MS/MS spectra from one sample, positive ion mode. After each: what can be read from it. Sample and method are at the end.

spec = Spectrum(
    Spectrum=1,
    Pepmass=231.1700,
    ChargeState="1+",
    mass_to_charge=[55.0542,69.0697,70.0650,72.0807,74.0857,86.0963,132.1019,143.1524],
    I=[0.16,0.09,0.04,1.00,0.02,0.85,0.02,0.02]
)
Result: [M+H]+ of ValylIsoleucine (C11H22N2O3); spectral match. CCC(C)C(NC(=O)C(N)C(C)C)C(=O)O Isomers are not excluded. Compound class: Organic acids and derivatives > Carboxylic acids and derivatives. It comes off at 2 s. CE 50.
Peak formulas, by exact mass: 55.0542: C4H7+; 70.0650: C4H8N+; 72.0807: C4H10N+; 86.0963: C5H12N+; 132.1019: C6H14NO2+ (C5H9NO lost)

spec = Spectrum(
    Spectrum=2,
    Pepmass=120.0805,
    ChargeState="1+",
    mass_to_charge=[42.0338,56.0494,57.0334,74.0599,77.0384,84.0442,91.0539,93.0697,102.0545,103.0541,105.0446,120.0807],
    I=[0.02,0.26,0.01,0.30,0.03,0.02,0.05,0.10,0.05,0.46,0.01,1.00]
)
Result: The ion is C8H10N+. May be an in-source fragment. It comes off at 3 s. CE 50.
Peak formulas, by exact mass: 42.0338: C2H4N+ (C6H6 lost); 56.0494: C3H6N+ (C5H4 lost); 77.0384: C6H5+ (C2H5N lost); 91.0539: C7H7+ (CH3N lost); 93.0697: C7H9+ (HCN lost); 103.0541: C8H7+ (NH3 lost); 120.0807: C8H10N+ precursor

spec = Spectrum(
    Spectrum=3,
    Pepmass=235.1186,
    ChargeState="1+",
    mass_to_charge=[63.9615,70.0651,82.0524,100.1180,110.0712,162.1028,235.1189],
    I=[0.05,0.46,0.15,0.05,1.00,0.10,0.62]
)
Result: The ion is C11H15N4O2+. Likely class: Carboxylic acids and derivatives. It comes off at 3 s. CE 50.
Peak formulas, by exact mass: 70.0651: C4H8N+; 110.0712: C5H8N3+; 162.1028: C9H12N3+ (C2H3NO2 lost); 235.1189: C11H15N4O2+ precursor

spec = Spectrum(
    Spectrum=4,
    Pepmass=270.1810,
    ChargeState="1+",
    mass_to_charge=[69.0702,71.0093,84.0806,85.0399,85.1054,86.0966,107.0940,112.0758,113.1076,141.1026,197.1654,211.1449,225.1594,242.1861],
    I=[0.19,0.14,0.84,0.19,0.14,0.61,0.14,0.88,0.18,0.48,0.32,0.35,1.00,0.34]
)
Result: The ion is C13H24N3O3+. Likely class: Carboxylic acids and derivatives. It comes off at 4 s. CE 50.
Peak formulas, by exact mass: 69.0702: C5H9+; 84.0806: C5H10N+; 85.0399: C3H5N2O+; 86.0966: C5H12N+; 112.0758: C6H10NO+; 113.1076: C6H13N2+; 141.1026: C7H13N2O+; 197.1654: C11H21N2O+ (C2H3NO2 lost); 225.1594: C12H21N2O2+ (CH3NO lost); 242.1861: C12H24N3O2+ (CO lost)

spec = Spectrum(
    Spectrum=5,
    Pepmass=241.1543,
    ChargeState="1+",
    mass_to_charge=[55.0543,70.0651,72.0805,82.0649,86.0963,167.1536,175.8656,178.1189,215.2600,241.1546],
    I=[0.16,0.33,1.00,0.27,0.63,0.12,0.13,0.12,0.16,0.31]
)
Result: The ion is C12H21N2O3+. Likely class: Carboxylic acids and derivatives. It comes off at 4 s. CE 50.
Peak formulas, by exact mass: 55.0543: C4H7+; 70.0651: C4H8N+; 72.0805: C4H10N+; 82.0649: C5H8N+; 86.0963: C5H12N+; 167.1536: C10H19N2+ (C2H2O3 lost); 241.1546: C12H21N2O3+ precursor

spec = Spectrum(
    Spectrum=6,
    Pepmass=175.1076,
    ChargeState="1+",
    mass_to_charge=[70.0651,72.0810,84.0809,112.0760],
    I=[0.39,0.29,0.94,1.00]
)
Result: The ion is C7H15N2O3+. Likely class: Carboxylic acids and derivatives. It comes off at 6 s. CE 50.
Peak formulas, by exact mass: 70.0651: C4H8N+; 72.0810: C4H10N+; 84.0809: C5H10N+ (C2H5NO3 lost); 112.0760: C6H10NO+ (CH5NO2 lost)
Chance of each structure for C7H14N2O3 [M+H]+: N-epsilon-Formyl-L-lysine, NC(CCCCNC=O)C(=O)O (0.14); none of these (0.86)

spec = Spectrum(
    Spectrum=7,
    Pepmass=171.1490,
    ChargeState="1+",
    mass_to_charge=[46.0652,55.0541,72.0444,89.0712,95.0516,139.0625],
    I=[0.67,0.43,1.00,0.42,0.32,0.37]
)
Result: C9H19N2O+; most likely C9H18N2O as [M+H]+. No structure assigned. Likely class: Organic carbonic acids and derivatives. It comes off at 6 s. CE 50.
Peak formulas, by exact mass: 46.0652: C2H8N+; 55.0541: C4H7+; 72.0444: C3H6NO+ (C6H13N lost); 89.0712: C3H9N2O+ (C6H10 lost)
Chance of each structure for C9H18N2O [M+H]+: 3-Cyclohexyl-1,1-dimethylurea, CN(C)C(=O)NC1CCCCC1 (0.19); none of these (0.81)

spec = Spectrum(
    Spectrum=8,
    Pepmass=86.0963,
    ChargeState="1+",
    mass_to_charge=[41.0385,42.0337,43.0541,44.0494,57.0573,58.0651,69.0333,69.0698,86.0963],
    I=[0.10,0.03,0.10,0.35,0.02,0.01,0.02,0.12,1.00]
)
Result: The ion is C5H12N+. May be an in-source fragment. It comes off at 7 s. CE 50.
Peak formulas, by exact mass: 41.0385: C3H5+ (C2H7N lost); 42.0337: C2H4N+ (C3H8 lost); 43.0541: C3H7+ (C2H5N lost); 44.0494: C2H6N+ (C3H6 lost); 69.0698: C5H9+ (NH3 lost); 86.0963: C5H12N+ precursor

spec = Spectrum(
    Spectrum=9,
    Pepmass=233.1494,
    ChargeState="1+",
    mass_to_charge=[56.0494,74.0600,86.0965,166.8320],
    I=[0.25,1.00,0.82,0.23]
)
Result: C10H21N2O4+; most likely C10H20N2O4 as [M+H]+. No structure assigned. Likely class: Carboxylic acids and derivatives. It comes off at 7 s. CE 50.
Peak formulas, by exact mass: 56.0494: C3H6N+; 74.0600: C3H8NO+; 86.0965: C5H12N+
Chance of each structure for C10H20N2O4 [M+H]+: Threonylleucine, CC(C)CC(NC(=O)C(N)C(C)O)C(=O)O (0.11); Thr-Ile, CCC(C)C(NC(=O)C(N)C(C)O)C(=O)O (0.05); none of these (0.84)

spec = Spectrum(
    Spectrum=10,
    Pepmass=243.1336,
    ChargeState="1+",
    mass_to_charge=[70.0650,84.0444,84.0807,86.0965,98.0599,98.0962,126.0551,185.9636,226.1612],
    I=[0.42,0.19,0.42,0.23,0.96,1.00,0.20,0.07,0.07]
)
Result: The ion is C11H19N2O4+. It comes off at 8 s. CE 50.
Peak formulas, by exact mass: 70.0650: C4H8N+; 84.0444: C4H6NO+; 84.0807: C5H10N+; 86.0965: C5H12N+; 98.0599: C5H8NO+; 98.0962: C6H12N+; 126.0551: C6H8NO2+

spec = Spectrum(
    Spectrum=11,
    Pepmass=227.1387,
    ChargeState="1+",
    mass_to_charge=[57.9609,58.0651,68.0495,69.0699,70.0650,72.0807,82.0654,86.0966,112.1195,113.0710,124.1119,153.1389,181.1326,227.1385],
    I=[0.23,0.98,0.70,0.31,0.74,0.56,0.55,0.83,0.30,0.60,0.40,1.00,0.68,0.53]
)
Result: C11H19N2O3+; most likely C11H18N2O3 as [M+H]+. No structure assigned. Likely class: Carboxylic acids and derivatives. It comes off at 9 s. CE 50.
Peak formulas, by exact mass: 58.0651: C3H8N+; 68.0495: C4H6N+; 69.0699: C5H9+; 70.0650: C4H8N+; 72.0807: C4H10N+; 82.0654: C5H8N+; 86.0966: C5H12N+; 113.0710: C5H9N2O+; 124.1119: C8H14N+; 153.1389: C9H17N2+ (C2H2O3 lost); 181.1326: C10H17N2O+ (CH2O2 lost); 227.1385: C11H19N2O3+ precursor
Chance of each structure for C11H18N2O3 [M+H]+: cyclo(L-Leu-L-4-Hyp), CC(C)CC1NC(=O)C2CC(O)CN2C1=O (0.12); CC(C)CC1NC(=O)C2C(O)CCN2C1=O (0.10); CCC(C)C1NC(=O)C2C(O)CCN2C1=O (0.07); CCC(C)C1NC(=O)C2CCC(O)N2C1=O (0.04); Staphyloamide A, CCC(C)C1NC(=O)C2(O)CCCN2C1=O (0.04); none of these (0.63)

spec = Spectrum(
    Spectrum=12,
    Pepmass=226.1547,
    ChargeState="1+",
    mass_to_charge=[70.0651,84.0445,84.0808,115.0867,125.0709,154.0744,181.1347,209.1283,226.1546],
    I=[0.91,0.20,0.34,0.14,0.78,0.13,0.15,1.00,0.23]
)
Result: The ion is C11H20N3O2+. Likely class: Carboxylic acids and derivatives. It comes off at 9 s. CE 50.
Peak formulas, by exact mass: 70.0651: C4H8N+; 84.0445: C4H6NO+; 84.0808: C5H10N+; 115.0867: C5H11N2O+; 125.0709: C6H9N2O+; 154.0744: C7H10N2O2+•; 209.1283: C11H17N2O2+ (NH3 lost); 226.1546: C11H20N3O2+ precursor

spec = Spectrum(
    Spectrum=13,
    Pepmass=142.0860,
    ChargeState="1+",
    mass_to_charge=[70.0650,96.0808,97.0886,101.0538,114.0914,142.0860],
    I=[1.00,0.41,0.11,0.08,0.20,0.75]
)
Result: The ion is C7H12NO2+. It comes off at 10 s. CE 50.
Peak formulas, by exact mass: 70.0650: C4H8N+ (C3H4O2 lost); 96.0808: C6H10N+ (CH2O2 lost); 114.0914: C6H12NO+ (CO lost); 142.0860: C7H12NO2+ precursor
Chance of each structure for C7H11NO2 [M+H]+: CC1OC(=O)C2CCCN12 (0.14); none of these (0.86)

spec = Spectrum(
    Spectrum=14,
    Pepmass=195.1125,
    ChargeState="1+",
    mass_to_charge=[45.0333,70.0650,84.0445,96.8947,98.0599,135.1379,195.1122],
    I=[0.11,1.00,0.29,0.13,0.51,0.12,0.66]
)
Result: The ion is C10H15N2O2+. It comes off at 10 s. CE 50.
Peak formulas, by exact mass: 45.0333: C2H5O+; 70.0650: C4H8N+; 84.0445: C4H6NO+; 98.0599: C5H8NO+ (C5H7NO lost); 195.1122: C10H15N2O2+ precursor

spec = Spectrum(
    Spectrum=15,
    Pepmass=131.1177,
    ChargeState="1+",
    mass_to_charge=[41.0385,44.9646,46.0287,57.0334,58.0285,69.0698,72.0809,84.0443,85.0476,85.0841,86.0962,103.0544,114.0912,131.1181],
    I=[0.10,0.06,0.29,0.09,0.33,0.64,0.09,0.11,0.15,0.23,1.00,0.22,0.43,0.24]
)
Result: C6H15N2O+; most likely C6H14N2O as [M+H]+. No structure assigned. It comes off at 13 s. CE 50.
Peak formulas, by exact mass: 41.0385: C3H5+ (C3H10N2O lost); 46.0287: CH4NO+ (C5H11N lost); 57.0334: C3H5O+ (C3H10N2 lost); 58.0285: C2H4NO+ (C4H11N lost); 69.0698: C5H9+ (CH6N2O lost); 72.0809: C4H10N+ (C2H5NO lost); 86.0962: C5H12N+ (CH3NO lost); 114.0912: C6H12NO+ (NH3 lost); 131.1181: C6H15N2O+ precursor
Chance of each structure for C6H14N2O [M+H]+: N-(5-aminopentyl)formamide, NCCCCCNC=O (0.45); none of these (0.55)

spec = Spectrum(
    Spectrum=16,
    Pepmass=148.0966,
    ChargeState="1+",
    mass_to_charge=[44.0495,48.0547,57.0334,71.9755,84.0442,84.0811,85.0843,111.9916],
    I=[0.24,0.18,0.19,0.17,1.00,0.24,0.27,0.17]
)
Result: The ion is C6H14NO3+. It comes off at 13 s. CE 50.
Peak formulas, by exact mass: 44.0495: C2H6N+; 57.0334: C3H5O+ (C3H9NO2 lost); 84.0442: C4H6NO+ (C2H8O2 lost); 84.0811: C5H10N+ (CH2O2 + H2O lost)

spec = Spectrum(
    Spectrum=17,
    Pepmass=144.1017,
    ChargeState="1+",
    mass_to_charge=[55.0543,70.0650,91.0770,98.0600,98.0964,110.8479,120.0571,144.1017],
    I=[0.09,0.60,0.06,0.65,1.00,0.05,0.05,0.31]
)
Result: The ion is C7H14NO2+. It comes off at 15 s. CE 50.
Peak formulas, by exact mass: 55.0543: C4H7+ (C3H7NO2 lost); 70.0650: C4H8N+ (C3H6O2 lost); 98.0600: C5H8NO+ (C2H6O lost); 98.0964: C6H12N+ (CH2O2 lost); 144.1017: C7H14NO2+ precursor

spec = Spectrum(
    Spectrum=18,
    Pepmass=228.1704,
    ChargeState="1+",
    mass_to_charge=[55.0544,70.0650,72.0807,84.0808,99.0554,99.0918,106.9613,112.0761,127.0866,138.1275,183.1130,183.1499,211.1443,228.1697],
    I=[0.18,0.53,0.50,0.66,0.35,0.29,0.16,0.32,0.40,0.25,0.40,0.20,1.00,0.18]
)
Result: The ion is C11H22N3O2+. It comes off at 15 s. CE 50.
Peak formulas, by exact mass: 55.0544: C4H7+; 70.0650: C4H8N+; 72.0807: C4H10N+; 84.0808: C5H10N+; 99.0554: C4H7N2O+; 99.0918: C5H11N2+; 112.0761: C6H10NO+; 127.0866: C6H11N2O+; 138.1275: C9H16N+ (C2H6N2O2 lost); 183.1130: C9H15N2O2+ (C2H7N lost); 183.1499: C10H19N2O+ (CH3NO lost); 211.1443: C11H19N2O2+ (NH3 lost); 228.1697: C11H22N3O2+ precursor

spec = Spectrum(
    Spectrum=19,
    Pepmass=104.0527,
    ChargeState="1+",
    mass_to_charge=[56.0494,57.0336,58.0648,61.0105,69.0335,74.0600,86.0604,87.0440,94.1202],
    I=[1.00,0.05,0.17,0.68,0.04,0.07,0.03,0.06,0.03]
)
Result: C4H10NS+; most likely C4H9NS as [M+H]+. No structure assigned. It comes off at 15 s. CE 50.
Peak formulas, by exact mass: 56.0494: C3H6N+ (CH4S lost); 58.0648: C3H8N+ (CH2S lost); 61.0105: C2H5S+ (C2H5N lost)
Chance of each structure for C4H9NS [M+H]+: CSCCC=N (in silico) (0.17); 1-(methylsulfanylmethyl)aziridine, CSCN1CC1 (0.10); N-(methylsulfanylmethyl)ethenamine, C=CNCSC (0.05); none of these (0.68)

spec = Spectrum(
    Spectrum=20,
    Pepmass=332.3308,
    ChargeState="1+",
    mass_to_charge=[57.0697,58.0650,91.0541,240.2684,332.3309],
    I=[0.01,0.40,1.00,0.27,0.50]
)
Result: [M]+ of C23H42N: Benzyl-dimethyl-tetradecylammonium, CCCCCCCCCCCCCC[N+](C)(C)Cc1ccccc1, or an isomer much like it. Likely class: Benzene and substituted derivatives. It comes off at 16 s. CE 50.
Peak formulas, by exact mass: 58.0650: C3H8N+; 91.0541: C7H7+; 240.2684: C16H34N+ (C7H8 lost); 332.3309: C23H42N+ precursor
Chance of each structure for C23H42N [M]+: Benzyl-dimethyl-tetradecylammonium, CCCCCCCCCCCCCC[N+](C)(C)Cc1ccccc1 (0.97); none of these (0.03)

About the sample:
Species: Escherichia coli
Mass spectrometer: Thermo Orbitrap Exploris 240
Run details: material: culture supernatant; time: 2 h; strain: clinical isolate; dose: 4x MIC
Title: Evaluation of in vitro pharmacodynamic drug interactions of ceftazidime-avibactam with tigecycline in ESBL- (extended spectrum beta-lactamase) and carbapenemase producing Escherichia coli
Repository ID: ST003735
